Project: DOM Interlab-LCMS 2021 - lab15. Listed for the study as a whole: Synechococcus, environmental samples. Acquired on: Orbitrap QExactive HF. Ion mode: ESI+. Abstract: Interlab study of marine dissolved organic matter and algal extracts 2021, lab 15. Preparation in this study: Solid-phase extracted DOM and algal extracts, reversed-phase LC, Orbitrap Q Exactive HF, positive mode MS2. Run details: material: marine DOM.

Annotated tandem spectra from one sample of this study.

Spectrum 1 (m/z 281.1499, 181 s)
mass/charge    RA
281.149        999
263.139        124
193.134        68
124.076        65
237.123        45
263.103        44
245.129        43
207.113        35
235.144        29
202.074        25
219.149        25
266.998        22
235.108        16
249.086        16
The ion is C14H21N2O4+.
Peaks: 124.076 = C7H10NO+ | 193.134 = C11H17N2O+ (C3H4O3 lost) | 202.074 = C11H10N2O2+• | 207.113 = C11H15N2O2+ (C3H6O2 lost) | 219.149 = C13H19N2O+ (CH2O3 lost) | 235.108 = C12H15N2O3+ (C2H6O lost) | 235.144 = C13H19N2O2+ (CH2O2 lost) | 237.123 = C12H17N2O3+ (C2H4O lost) | 245.129 = C14H17N2O2+ (2 H2O lost) | 263.139 = C14H19N2O3+ (H2O lost) | 281.149 = C14H21N2O4+ (precursor)

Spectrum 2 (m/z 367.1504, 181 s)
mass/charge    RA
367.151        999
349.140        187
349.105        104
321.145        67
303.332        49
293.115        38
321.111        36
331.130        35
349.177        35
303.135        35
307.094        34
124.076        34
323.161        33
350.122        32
The ion is C17H23N2O7+.
Peaks: 124.076 = C7H10NO+ | 293.115 = C14H17N2O5+ (C3H6O2 lost) | 303.135 = C16H19N2O4+ (CH2O2 + H2O lost) | 307.094 = C14H15N2O6+ (C3H8O lost) | 321.145 = C16H21N2O5+ (CH2O2 lost) | 323.161 = C16H23N2O5+ (CO2 lost) | 331.130 = C17H19N2O5+ (2 H2O lost) | 349.140 = C17H21N2O6+ (H2O lost) | 367.151 = C17H23N2O7+ (precursor)

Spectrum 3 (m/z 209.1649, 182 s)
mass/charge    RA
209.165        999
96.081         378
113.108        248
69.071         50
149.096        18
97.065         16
The ion is C12H21N2O+.
Ranked candidates for C12H20N2O [M+H]+: 1-(3,4,5,6-tetrahydro-2H-azepin-7-yl)azepan-2-one, O=C1CCCCCN1C1=NCCCCC1, p=0.12 | not listed, p=0.88
Peaks: 69.071 = C5H9+ | 96.081 = C6H10N+ | 97.065 = C6H9O+ | 113.108 = C6H13N2+ (C6H8O lost) | 149.096 = C10H13O+ (C2H8N2 lost) | 209.165 = C12H21N2O+ (precursor)

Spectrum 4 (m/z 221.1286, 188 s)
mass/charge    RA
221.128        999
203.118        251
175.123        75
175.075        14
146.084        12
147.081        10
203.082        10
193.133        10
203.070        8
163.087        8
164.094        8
The ion is C12H17N2O2+.
Peaks: 147.081 = C10H11O+ (C2H6N2O lost) | 175.075 = C11H11O2+ (CH6N2 lost) | 175.123 = C11H15N2+ (CH2O2 lost) | 203.118 = C12H15N2O+ (H2O lost) | 221.128 = C12H17N2O2+ (precursor)

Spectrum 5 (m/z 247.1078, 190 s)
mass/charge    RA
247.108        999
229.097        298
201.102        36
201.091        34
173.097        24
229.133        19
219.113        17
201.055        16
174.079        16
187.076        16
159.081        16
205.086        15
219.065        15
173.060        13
The ion is C13H15N2O3+.
Peaks: 159.081 = C11H11O+ (C2H4N2O2 lost) | 173.060 = C11H9O2+ (C2H6N2O lost) | 173.097 = C12H13O+ (CH2N2O2 lost) | 187.076 = C12H11O2+ (CH4N2O lost) | 201.055 = C12H9O3+ (CH6N2 lost) | 201.102 = C12H13N2O+ (CH2O2 lost) | 205.086 = C12H13O3+ (CH2N2 lost) | 219.113 = C12H15N2O2+ (CO lost) | 229.097 = C13H13N2O2+ (H2O lost) | 247.108 = C13H15N2O3+ (precursor)

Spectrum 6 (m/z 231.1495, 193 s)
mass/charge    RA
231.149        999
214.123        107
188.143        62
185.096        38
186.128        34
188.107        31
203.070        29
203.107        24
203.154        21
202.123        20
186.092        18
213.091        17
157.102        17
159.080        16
Tentative composition C14H19N2O+.
Peaks: 157.102 = C12H13+ (C2H6N2O lost) | 159.080 = C11H11O+ (C3H8N2 lost) | 185.096 = C13H13O+ (CH6N2 lost) | 186.092 = C12H12NO+ (C2H7N lost) | 186.128 = C13H16N+ (CH3NO lost) | 188.107 = C12H14NO+ (C2H5N lost) | 188.143 = C13H18N+ (HNCO lost) | 202.123 = C13H16NO+ (CH3N lost) | 203.154 = C13H19N2+ (CO lost) | 214.123 = C14H16NO+ (NH3 lost) | 231.149 = C14H19N2O+ (precursor)

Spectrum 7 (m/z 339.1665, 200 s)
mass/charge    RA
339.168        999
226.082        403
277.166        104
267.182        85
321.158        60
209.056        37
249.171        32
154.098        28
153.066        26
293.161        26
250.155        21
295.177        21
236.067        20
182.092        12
Tentative composition C15H23N4O5+.
Peaks: 153.066 = C7H9N2O2+ | 154.098 = C7H12N3O+ | 209.056 = C9H9N2O4+ | 226.082 = C9H12N3O4+ | 236.067 = C10H10N3O4+ | 249.171 = C13H21N4O+ (C2H2O4 lost) | 250.155 = C13H20N3O2+ (C2H3NO3 lost) | 267.182 = C13H23N4O2+ (C2O3 lost) | 277.166 = C14H21N4O2+ (CH2O3 lost) | 293.161 = C14H21N4O3+ (CH2O2 lost) | 295.177 = C14H23N4O3+ (CO2 lost) | 321.158 = C15H21N4O4+ (H2O lost) | 339.168 = C15H23N4O5+ (precursor)

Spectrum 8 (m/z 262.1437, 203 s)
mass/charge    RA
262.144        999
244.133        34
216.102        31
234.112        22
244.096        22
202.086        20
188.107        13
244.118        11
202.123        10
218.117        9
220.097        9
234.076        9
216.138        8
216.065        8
The ion is C15H20NO3+.
Peaks: 188.107 = C12H14NO+ (C3H6O2 lost) | 202.086 = C12H12NO2+ (C3H8O lost) | 202.123 = C13H16NO+ (C2H4O2 lost) | 216.102 = C13H14NO2+ (C2H6O lost) | 216.138 = C14H18NO+ (CH2O2 lost) | 220.097 = C12H14NO3+ (C3H6 lost) | 234.112 = C13H16NO3+ (C2H4 lost) | 244.133 = C15H18NO2+ (H2O lost) | 262.144 = C15H20NO3+ (precursor)

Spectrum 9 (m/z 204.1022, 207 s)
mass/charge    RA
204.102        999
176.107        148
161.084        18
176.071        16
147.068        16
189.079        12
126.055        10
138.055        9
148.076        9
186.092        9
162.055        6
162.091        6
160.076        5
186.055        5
The ion is C12H14NO2+.
Peaks: 126.055 = C6H8NO2+ (C6H6 lost) | 138.055 = C7H8NO2+ (C5H6 lost) | 147.068 = C9H9NO+• | 148.076 = C9H10NO+ (C3H4O lost) | 161.084 = C10H11NO+• | 162.055 = C9H8NO2+ (C3H6 lost) | 162.091 = C10H12NO+ (C2H2O lost) | 176.071 = C10H10NO2+ (C2H4 lost) | 176.107 = C11H14NO+ (CO lost) | 186.092 = C12H12NO+ (H2O lost) | 204.102 = C12H14NO2+ (precursor)

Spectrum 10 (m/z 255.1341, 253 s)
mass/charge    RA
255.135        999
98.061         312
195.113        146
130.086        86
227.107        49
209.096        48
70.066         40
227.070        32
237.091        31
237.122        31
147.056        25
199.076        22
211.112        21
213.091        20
Likely formula C12H18N2O4 ([M+H]+, ion C12H19N2O4+). Likely class: Carboxylic acids and derivatives.
Ranked candidates for C12H18N2O4 [M+H]+: COC(=O)C1CCCN1C(=O)C1CCCC(=O)N1, p=0.10 | not listed, p=0.90
Peaks: 70.066 = C4H8N+ | 98.061 = C5H8NO+ | 130.086 = C6H12NO2+ | 195.113 = C10H15N2O2+ (C2H4O2 lost) | 255.135 = C12H19N2O4+ (precursor)

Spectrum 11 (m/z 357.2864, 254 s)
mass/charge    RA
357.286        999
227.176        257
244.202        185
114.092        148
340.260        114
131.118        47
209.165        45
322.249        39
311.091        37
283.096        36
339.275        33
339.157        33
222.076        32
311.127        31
Likely formula C18H36N4O3 ([M+H]+, ion C18H37N4O3+).
Ranked candidates for C18H36N4O3 [M+H]+: NCCCCCC(=O)NCCCCCC(=O)NCCCCCC(N)=O (in silico), p=0.21 | not listed, p=0.79
Peaks: 114.092 = C6H12NO+ | 131.118 = C6H15N2O+ | 209.165 = C12H21N2O+ | 227.176 = C12H23N2O2+ | 244.202 = C12H26N3O2+ | 322.249 = C18H32N3O2+ (H2O + NH3 lost) | 340.260 = C18H34N3O3+ (NH3 lost) | 357.286 = C18H37N4O3+ (precursor)

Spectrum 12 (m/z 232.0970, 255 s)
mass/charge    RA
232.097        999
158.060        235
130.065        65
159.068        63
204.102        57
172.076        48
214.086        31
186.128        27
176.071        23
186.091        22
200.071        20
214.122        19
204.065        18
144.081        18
Likely formula C13H13NO3 ([M+H]+, ion C13H14NO3+).
Peaks: 130.065 = C9H8N+ | 144.081 = C10H10N+ (C3H4O3 lost) | 158.060 = C10H8NO+ (C3H6O2 lost) | 159.068 = C10H9NO+• | 172.076 = C11H10NO+ (C2H4O2 lost) | 176.071 = C10H10NO2+ (C3H4O lost) | 186.091 = C12H12NO+ (CH2O2 lost) | 200.071 = C12H10NO2+ (CH4O lost) | 204.102 = C12H14NO2+ (CO lost) | 214.086 = C13H12NO2+ (H2O lost) | 232.097 = C13H14NO3+ (precursor)

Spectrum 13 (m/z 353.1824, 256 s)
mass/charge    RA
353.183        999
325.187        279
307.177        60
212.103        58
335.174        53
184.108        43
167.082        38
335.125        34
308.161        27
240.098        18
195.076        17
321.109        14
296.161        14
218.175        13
The ion is C16H25N4O5+.
Peaks: 167.082 = C8H11N2O2+ | 184.108 = C8H14N3O2+ | 195.076 = C9H11N2O3+ | 212.103 = C9H14N3O3+ | 296.161 = C14H22N3O4+ (C2H3NO lost) | 307.177 = C15H23N4O3+ (CH2O2 lost) | 308.161 = C15H22N3O4+ (CH3NO lost) | 325.187 = C15H25N4O4+ (CO lost) | 335.174 = C16H23N4O4+ (H2O lost) | 353.183 = C16H25N4O5+ (precursor)

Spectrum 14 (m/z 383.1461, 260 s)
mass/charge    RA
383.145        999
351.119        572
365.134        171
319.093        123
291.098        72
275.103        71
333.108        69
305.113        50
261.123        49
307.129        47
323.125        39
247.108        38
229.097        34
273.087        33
Likely formula C17H22N2O8 ([M+H]+, ion C17H23N2O8+).
Peaks: 229.097 = C13H13N2O2+ | 247.108 = C13H15N2O3+ | 261.123 = C14H17N2O3+ | 273.087 = C14H13N2O4+ | 275.103 = C14H15N2O4+ | 291.098 = C14H15N2O5+ (C3H8O3 lost) | 305.113 = C15H17N2O5+ (C2H6O3 lost) | 319.093 = C15H15N2O6+ (C2H8O2 lost) | 323.125 = C15H19N2O6+ (C2H4O2 lost) | 333.108 = C16H17N2O6+ (CH6O2 lost) | 351.119 = C16H19N2O7+ (CH4O lost) | 383.145 = C17H23N2O8+ (precursor)

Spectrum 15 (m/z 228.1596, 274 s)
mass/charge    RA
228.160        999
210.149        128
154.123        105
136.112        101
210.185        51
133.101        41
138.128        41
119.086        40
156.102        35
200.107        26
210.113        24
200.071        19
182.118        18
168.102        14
Likely formula C12H21NO3 ([M+H]+, ion C12H22NO3+).
Peaks: 119.086 = C9H11+ | 133.101 = C10H13+ (C2H9NO3 lost) | 136.112 = C9H14N+ (C3H8O3 lost) | 138.128 = C9H16N+ (C3H6O3 lost) | 154.123 = C9H16NO+ (C3H6O2 lost) | 156.102 = C8H14NO2+ (C4H8O lost) | 168.102 = C9H14NO2+ (C3H8O lost) | 182.118 = C10H16NO2+ (C2H6O lost) | 210.149 = C12H20NO2+ (H2O lost) | 228.160 = C12H22NO3+ (precursor)

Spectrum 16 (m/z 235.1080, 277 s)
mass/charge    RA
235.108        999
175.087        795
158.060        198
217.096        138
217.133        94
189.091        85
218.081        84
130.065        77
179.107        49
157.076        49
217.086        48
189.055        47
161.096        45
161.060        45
Likely formula C12H14N2O3 ([M+H]+, ion C12H15N2O3+).
Peaks: 130.065 = C9H8N+ | 157.076 = C10H9N2+ (C2H6O3 lost) | 158.060 = C10H8NO+ (C2H7NO2 lost) | 161.060 = C10H9O2+ (C2H6N2O lost) | 161.096 = C11H13O+ (CH2N2O2 lost) | 175.087 = C10H11N2O+ (C2H4O2 lost) | 179.107 = C11H15O2+ (CN2O lost) | 189.055 = C11H9O3+ (CH6N2 lost) | 218.081 = C12H12NO3+ (NH3 lost) | 235.108 = C12H15N2O3+ (precursor)

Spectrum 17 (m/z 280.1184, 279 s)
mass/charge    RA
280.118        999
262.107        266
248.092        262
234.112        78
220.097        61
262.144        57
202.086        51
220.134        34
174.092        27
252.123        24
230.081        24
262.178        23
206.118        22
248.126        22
Tentative composition C14H18NO5+.
Peaks: 174.092 = C11H12NO+ | 202.086 = C12H12NO2+ (C2H6O3 lost) | 206.118 = C12H16NO2+ (C2H2O3 lost) | 220.097 = C12H14NO3+ (C2H4O2 lost) | 230.081 = C13H12NO3+ (CH6O2 lost) | 248.092 = C13H14NO4+ (CH4O lost) | 252.123 = C13H18NO4+ (CO lost) | 262.107 = C14H16NO4+ (H2O lost) | 280.118 = C14H18NO5+ (precursor)

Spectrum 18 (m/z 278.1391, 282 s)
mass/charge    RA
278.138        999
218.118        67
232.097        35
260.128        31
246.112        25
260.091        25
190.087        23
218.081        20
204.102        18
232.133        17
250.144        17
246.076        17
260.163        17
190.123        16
The ion is C15H20NO4+.
Peaks: 190.087 = C11H12NO2+ (C4H8O2 lost) | 190.123 = C12H16NO+ (C3H4O3 lost) | 204.102 = C12H14NO2+ (C3H6O2 lost) | 218.081 = C12H12NO3+ (C3H8O lost) | 218.118 = C13H16NO2+ (C2H4O2 lost) | 232.133 = C14H18NO2+ (CH2O2 lost) | 260.128 = C15H18NO3+ (H2O lost) | 278.138 = C15H20NO4+ (precursor)

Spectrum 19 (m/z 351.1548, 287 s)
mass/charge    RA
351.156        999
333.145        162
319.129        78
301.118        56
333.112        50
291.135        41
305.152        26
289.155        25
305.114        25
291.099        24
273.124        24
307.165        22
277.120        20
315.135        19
Tentative composition C17H23N2O6+.
Peaks: 273.124 = C15H17N2O3+ (C2H6O3 lost) | 277.120 = C14H17N2O4+ (C3H6O2 lost) | 289.155 = C16H21N2O3+ (CH2O3 lost) | 291.099 = C14H15N2O5+ (C3H8O lost) | 291.135 = C15H19N2O4+ (C2H4O2 lost) | 301.118 = C16H17N2O4+ (CH6O2 lost) | 305.114 = C15H17N2O5+ (C2H6O lost) | 305.152 = C16H21N2O4+ (CH2O2 lost) | 307.165 = C16H23N2O4+ (CO2 lost) | 315.135 = C17H19N2O4+ (2 H2O lost) | 319.129 = C16H19N2O5+ (CH4O lost) | 333.145 = C17H21N2O5+ (H2O lost) | 351.156 = C17H23N2O6+ (precursor)

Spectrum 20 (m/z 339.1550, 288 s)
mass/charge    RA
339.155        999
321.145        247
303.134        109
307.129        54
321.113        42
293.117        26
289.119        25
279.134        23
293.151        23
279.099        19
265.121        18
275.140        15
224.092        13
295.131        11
The ion is C16H23N2O6+. This ion alone may not settle the call.
Peaks: 224.092 = C11H14NO4+ | 275.140 = C15H19N2O3+ (CH2O2 + H2O lost) | 279.099 = C13H15N2O5+ (C3H8O lost) | 279.134 = C14H19N2O4+ (C2H4O2 lost) | 289.119 = C15H17N2O4+ (CH6O2 lost) | 293.151 = C15H21N2O4+ (CH2O2 lost) | 295.131 = C14H19N2O5+ (C2H4O lost) | 303.134 = C16H19N2O4+ (2 H2O lost) | 321.145 = C16H21N2O5+ (H2O lost) | 339.155 = C16H23N2O6+ (precursor)

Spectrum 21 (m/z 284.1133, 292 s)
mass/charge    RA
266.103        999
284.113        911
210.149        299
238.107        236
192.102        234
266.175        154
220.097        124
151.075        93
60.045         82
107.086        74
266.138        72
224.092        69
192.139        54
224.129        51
Likely formula C13H17NO6 ([M+H]+, ion C13H18NO6+).
Peaks: 60.045 = C2H6NO+ | 107.086 = C8H11+ | 151.075 = C9H11O2+ | 192.102 = C11H14NO2+ (C2H4O4 lost) | 220.097 = C12H14NO3+ (CH2O2 + H2O lost) | 224.092 = C11H14NO4+ (C2H4O2 lost) | 238.107 = C12H16NO4+ (CH2O2 lost) | 266.103 = C13H16NO5+ (H2O lost) | 284.113 = C13H18NO6+ (precursor)

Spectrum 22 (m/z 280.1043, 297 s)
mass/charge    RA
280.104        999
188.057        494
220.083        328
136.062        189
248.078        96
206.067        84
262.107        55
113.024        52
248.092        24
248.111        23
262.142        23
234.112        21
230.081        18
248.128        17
Likely formula C11H13N5O4 ([M+H]+, ion C11H14N5O4+).
Ranked candidates for C11H13N5O4 [M+H]+: COC(=O)CC(Nc1ncnc2nc[nH]c12)C(=O)OC (in silico), p=0.17 | not listed, p=0.83
Peaks: 113.024 = C5H5O3+ | 188.057 = C8H6N5O+ (C3H8O3 lost) | 206.067 = C8H8N5O2+ (C3H6O2 lost) | 220.083 = C9H10N5O2+ (C2H4O2 lost) | 248.078 = C10H10N5O3+ (CH4O lost) | 280.104 = C11H14N5O4+ (precursor)

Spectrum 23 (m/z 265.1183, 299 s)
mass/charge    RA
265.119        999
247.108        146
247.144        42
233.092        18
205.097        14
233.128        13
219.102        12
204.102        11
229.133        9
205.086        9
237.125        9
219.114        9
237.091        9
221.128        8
The ion is C13H17N2O4+.
Peaks: 204.102 = C12H14NO2+ (CH3NO2 lost) | 205.086 = C12H13O3+ (CH4N2O lost) | 205.097 = C11H13N2O2+ (C2H4O2 lost) | 219.114 = C12H15N2O2+ (CH2O2 lost) | 237.125 = C12H17N2O3+ (CO lost) | 247.108 = C13H15N2O3+ (H2O lost) | 265.119 = C13H17N2O4+ (precursor)

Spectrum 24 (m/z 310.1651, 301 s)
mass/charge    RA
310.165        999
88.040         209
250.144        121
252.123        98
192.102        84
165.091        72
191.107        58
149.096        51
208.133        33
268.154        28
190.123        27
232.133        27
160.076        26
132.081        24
The ion is C16H24NO5+.
Peaks: 88.040 = C3H6NO2+ | 132.081 = C9H10N+ | 149.096 = C10H13O+ | 160.076 = C10H10NO+ | 165.091 = C10H13O2+ | 190.123 = C12H16NO+ | 191.107 = C12H15O2+ | 192.102 = C11H14NO2+ | 208.133 = C12H18NO2+ | 232.133 = C14H18NO2+ (C2H6O3 lost) | 250.144 = C14H20NO3+ (C2H4O2 lost) | 252.123 = C13H18NO4+ (C3H6O lost) | 310.165 = C16H24NO5+ (precursor)

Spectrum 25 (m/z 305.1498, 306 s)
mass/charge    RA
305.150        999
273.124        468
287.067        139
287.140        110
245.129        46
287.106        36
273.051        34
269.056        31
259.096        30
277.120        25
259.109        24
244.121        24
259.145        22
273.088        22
The ion is C16H21N2O4+.
Peaks: 245.129 = C14H17N2O2+ (C2H4O2 lost) | 259.109 = C14H15N2O3+ (C2H6O lost) | 259.145 = C15H19N2O2+ (CH2O2 lost) | 273.124 = C15H17N2O3+ (CH4O lost) | 277.120 = C14H17N2O4+ (C2H4 lost) | 287.140 = C16H19N2O3+ (H2O lost) | 305.150 = C16H21N2O4+ (precursor)

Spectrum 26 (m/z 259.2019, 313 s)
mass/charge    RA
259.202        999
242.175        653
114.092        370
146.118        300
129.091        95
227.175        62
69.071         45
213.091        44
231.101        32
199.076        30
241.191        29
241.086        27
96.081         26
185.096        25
Likely formula C13H26N2O3 ([M+H]+, ion C13H27N2O3+).
Ranked candidates for C13H26N2O3 [M+H]+: methyl 6-(6-aminohexanoylamino)hexanoate, COC(=O)CCCCCNC(=O)CCCCCN (in silico), p=0.21 | not listed, p=0.79
Peaks: 69.071 = C5H9+ | 114.092 = C6H12NO+ | 129.091 = C7H13O2+ | 146.118 = C7H16NO2+ | 227.175 = C12H23N2O2+ (CH4O lost) | 242.175 = C13H24NO3+ (NH3 lost) | 259.202 = C13H27N2O3+ (precursor)

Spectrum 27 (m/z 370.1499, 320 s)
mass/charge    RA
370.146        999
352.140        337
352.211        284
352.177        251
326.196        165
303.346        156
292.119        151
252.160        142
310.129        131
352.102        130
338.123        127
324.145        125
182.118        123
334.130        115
The ion is C17H24NO8+.
Peaks: 182.118 = C10H16NO2+ | 252.160 = C14H22NO3+ | 292.119 = C15H18NO5+ (C2H6O3 lost) | 310.129 = C15H20NO6+ (C2H4O2 lost) | 324.145 = C16H22NO6+ (CH2O2 lost) | 334.130 = C17H20NO6+ (2 H2O lost) | 338.123 = C16H20NO7+ (CH4O lost) | 352.140 = C17H22NO7+ (H2O lost)

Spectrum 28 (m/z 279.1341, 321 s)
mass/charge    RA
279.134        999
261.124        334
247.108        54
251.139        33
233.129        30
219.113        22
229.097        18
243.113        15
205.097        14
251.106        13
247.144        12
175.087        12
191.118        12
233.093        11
Tentative composition C14H19N2O4+.
Peaks: 205.097 = C11H13N2O2+ (C3H6O2 lost) | 219.113 = C12H15N2O2+ (C2H4O2 lost) | 229.097 = C13H13N2O2+ (CH6O2 lost) | 233.129 = C13H17N2O2+ (CH2O2 lost) | 243.113 = C14H15N2O2+ (2 H2O lost) | 247.108 = C13H15N2O3+ (CH4O lost) | 251.139 = C13H19N2O3+ (CO lost) | 261.124 = C14H17N2O3+ (H2O lost) | 279.134 = C14H19N2O4+ (precursor)

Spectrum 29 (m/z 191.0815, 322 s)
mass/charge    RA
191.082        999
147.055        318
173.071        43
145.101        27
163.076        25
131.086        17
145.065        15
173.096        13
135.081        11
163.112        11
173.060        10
The ion is C10H11N2O2+.
Peaks: 147.055 = C8H7N2O+ (C2H4O lost) | 173.071 = C10H9N2O+ (H2O lost) | 191.082 = C10H11N2O2+ (precursor)

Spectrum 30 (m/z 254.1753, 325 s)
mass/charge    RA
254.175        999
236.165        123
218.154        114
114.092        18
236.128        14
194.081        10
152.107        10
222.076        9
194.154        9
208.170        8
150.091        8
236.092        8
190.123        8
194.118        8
Likely formula C14H23NO3 ([M+H]+, ion C14H24NO3+).
Peaks: 114.092 = C6H12NO+ | 150.091 = C9H12NO+ | 152.107 = C9H14NO+ | 190.123 = C12H16NO+ (C2H8O2 lost) | 194.118 = C11H16NO2+ (C3H8O lost) | 194.154 = C12H20NO+ (C2H4O2 lost) | 208.170 = C13H22NO+ (CH2O2 lost) | 218.154 = C14H20NO+ (2 H2O lost) | 236.165 = C14H22NO2+ (H2O lost) | 254.175 = C14H24NO3+ (precursor)

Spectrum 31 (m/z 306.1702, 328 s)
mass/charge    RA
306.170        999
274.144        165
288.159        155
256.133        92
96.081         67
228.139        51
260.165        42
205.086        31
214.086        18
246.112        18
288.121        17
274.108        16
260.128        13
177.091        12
Likely formula C17H23NO4 ([M+H]+, ion C17H24NO4+).
Ranked candidates for C17H23NO4 [M+H]+: COC1CC=C2CCN3CCCC4(O)COC(=O)C=C4C23C1, p=0.21 | COC1CC=C2CCN3CCCC4(CO)OC(=O)C=C4C23C1, p=0.06 | CCC1=CC2CC3(OC(=O)C=C13)C1CCC(C(OC)OC)N21, p=0.04 | COC(=O)CCC1CC2=CC(=O)OC23CC1N1CCCCC13 (in silico), p=0.03 | not listed, p=0.66
Peaks: 96.081 = C6H10N+ | 177.091 = C11H13O2+ | 205.086 = C12H13O3+ | 228.139 = C15H18NO+ (C2H6O3 lost) | 256.133 = C16H18NO2+ (CH6O2 lost) | 260.165 = C16H22NO2+ (CH2O2 lost) | 274.144 = C16H20NO3+ (CH4O lost) | 288.159 = C17H22NO3+ (H2O lost) | 306.170 = C17H24NO4+ (precursor)

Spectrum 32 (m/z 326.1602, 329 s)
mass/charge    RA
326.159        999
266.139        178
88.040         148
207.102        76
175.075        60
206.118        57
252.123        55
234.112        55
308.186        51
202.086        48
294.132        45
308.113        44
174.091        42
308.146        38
Likely formula C16H23NO6 ([M+H]+, ion C16H24NO6+). Likely class: Carboxylic acids and derivatives.
Peaks: 88.040 = C3H6NO2+ | 174.091 = C11H12NO+ | 175.075 = C11H11O2+ | 206.118 = C12H16NO2+ | 207.102 = C12H15O3+ | 234.112 = C13H16NO3+ (C3H8O3 lost) | 252.123 = C13H18NO4+ (C3H6O2 lost) | 266.139 = C14H20NO4+ (C2H4O2 lost) | 326.159 = C16H24NO6+ (precursor)

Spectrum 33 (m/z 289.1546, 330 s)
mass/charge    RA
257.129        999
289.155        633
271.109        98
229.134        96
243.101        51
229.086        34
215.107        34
The ion is C16H21N2O3+.
Peaks: 229.134 = C14H17N2O+ (C2H4O2 lost) | 257.129 = C15H17N2O2+ (CH4O lost) | 289.155 = C16H21N2O3+ (precursor)
